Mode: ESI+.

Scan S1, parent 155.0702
95.0495  1000 [C6H7O+ (C2H4O2 lost)]
155.0701  232 [C8H11O3+ precursor]
127.0753  118 [C7H11O2+ (CO lost)]
97.0651  90 [C6H9O+ (C2H2O2 lost)]
67.0549  86 [C5H7+ (C3H4O3 lost)]
96.0577  65
123.0440  64 [C7H7O2+ (CH4O lost)]
65.0392  61 [C5H5+ (C3H6O3 lost)]
81.0338  58 [C5H5O+ (C3H6O2 lost)]
112.0522  45
111.0442  42 [C6H7O2+ (C2H4O lost)]
Result: Ion formula C8H11O3+; adduct and structure open. CE 27.5.

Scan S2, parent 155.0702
95.0495  1000 [C6H7O+ (C2H4O2 lost)]
155.0701  225 [C8H11O3+ precursor]
127.0754  103 [C7H11O2+ (CO lost)]
67.0549  95 [C5H7+ (C3H4O3 lost)]
97.0652  81 [C6H9O+ (C2H2O2 lost)]
123.0440  70 [C7H7O2+ (CH4O lost)]
96.0573  65
65.0392  63 [C5H5+ (C3H6O3 lost)]
81.0340  52 [C5H5O+ (C3H6O2 lost)]
111.0444  45 [C6H7O2+ (C2H4O lost)]
71.0495  41 [C4H7O+ (C4H4O2 lost)]
Result: Ion formula C8H11O3+; adduct and structure open. CE 27.5.

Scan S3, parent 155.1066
137.0959  1000 [C9H13O+ (H2O lost)]
109.1014  742 [C8H13+ (CH2O2 lost)]
71.0497  618 [C4H7O+ (C5H8O lost)]
69.0342  617 [C4H5O+ (C5H10O lost)]
67.0549  508 [C5H7+ (C4H8O2 lost)]
155.1066  371 [C9H15O2+ precursor]
95.0495  344 [C6H7O+ (C3H8O lost)]
95.0858  326 [C7H11+ (C2H4O2 lost)]
113.0599  269 [C6H9O2+ (C3H6 lost)]
72.9377  228
122.0725  208 [C8H10O+•]
111.0806  207 [C7H11O+ (C2H4O lost)]
81.0703  201 [C6H9+ (C3H6O2 lost)]
99.0444  201 [C5H7O2+ (C4H8 lost)]
150.9687  201
85.0652  130 [C5H9O+ (C4H6O lost)]
93.0702  116 [C7H9+ (C2H6O2 lost)]
97.0651  111 [C6H9O+ (C3H6O lost)]
69.0705  110 [C5H9+ (C4H6O2 lost)]
109.0652  107 [C7H9O+ (C2H6O lost)]
71.0134  101 [C3H3O2+ (C6H12 lost)]
132.9579  98
57.0706  89 [C4H9+ (C5H6O2 lost)]
70.9585  88
55.0550  84 [C4H7+]
113.9638  83
131.9742  78
91.0546  73 [C7H7+ (C2H8O2 lost)]
Result: Likely formula C9H14O2 ([M+H]+, ion C9H15O2+). CE 27.5.
Ranked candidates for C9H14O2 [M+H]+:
- CC1CC(=O)C=C(C(C)C)O1 (in silico), p=13%
- 2,2-dimethyl-5-propylfuran-3-one, CCCC1=CC(=O)C(C)(C)O1, p=8%
- 6-hydroxynona-5,7-dien-4-one, CC=CC(O)=CC(=O)CCC, p=5%
- other, p=74%

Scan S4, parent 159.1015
95.0859  1000 [C7H11+ (CH2O2 + H2O lost)]
123.0804  335 [C8H11O+ (2 H2O lost)]
69.0706  294 [C5H9+ (C3H6O3 lost)]
99.0808  288 [C6H11O+ (C2H4O2 lost)]
141.0909  257 [C8H13O2+ (H2O lost)]
67.0550  220 [C5H7+ (C3H8O3 lost)]
81.0704  200 [C6H9+ (C2H6O3 lost)]
97.0651  166 [C6H9O+ (C2H6O2 lost)]
113.0963  113 [C7H13O+ (CH2O2 lost)]
115.0755  107 [C6H11O2+ (C2H4O lost)]
93.0704  60 [C7H9+ (CH6O3 lost)]
55.0551  58 [C4H7+]
Result: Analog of Allyl hexanoate (C=CCOC(=O)CCCCC); mass difference +1.9793, +O -CH2. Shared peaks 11, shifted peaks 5. That gives C8H14O3 ([M+H]+). The scaffold is a hypothesis. CE 27.5.

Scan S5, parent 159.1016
95.0859  1000 [C7H11+ (CH2O2 + H2O lost)]
123.0805  304 [C8H11O+ (2 H2O lost)]
99.0807  280 [C6H11O+ (C2H4O2 lost)]
81.0704  260 [C6H9+ (C2H6O3 lost)]
141.0909  259 [C8H13O2+ (H2O lost)]
67.0549  229 [C5H7+ (C3H8O3 lost)]
69.0705  178 [C5H9+ (C3H6O3 lost)]
55.0550  121 [C4H7+]
113.0962  108 [C7H13O+ (CH2O2 lost)]
97.0652  96 [C6H9O+ (C2H6O2 lost)]
83.0861  70 [C6H11+ (C2H4O3 lost)]
93.0703  65 [C7H9+ (CH6O3 lost)]
83.0498  52 [C5H7O+ (C3H8O2 lost)]
115.0756  45 [C6H11O2+ (C2H4O lost)]
98.9757  41
Result: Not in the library, but it fragments like Allyl hexanoate (C=CCOC(=O)CCCCC) offset by +1.9793 = +O -CH2. 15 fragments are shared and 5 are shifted. Ion C8H15O3+, neutral C8H14O3. The link is tentative. CE 27.5.

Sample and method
Organism listed for the study: Crataegus pinnatifida
Acquired on: Q Exactive
Data set: Reference metabolome of Crataegus pinnatifida, several tissues, redundant spectra removed
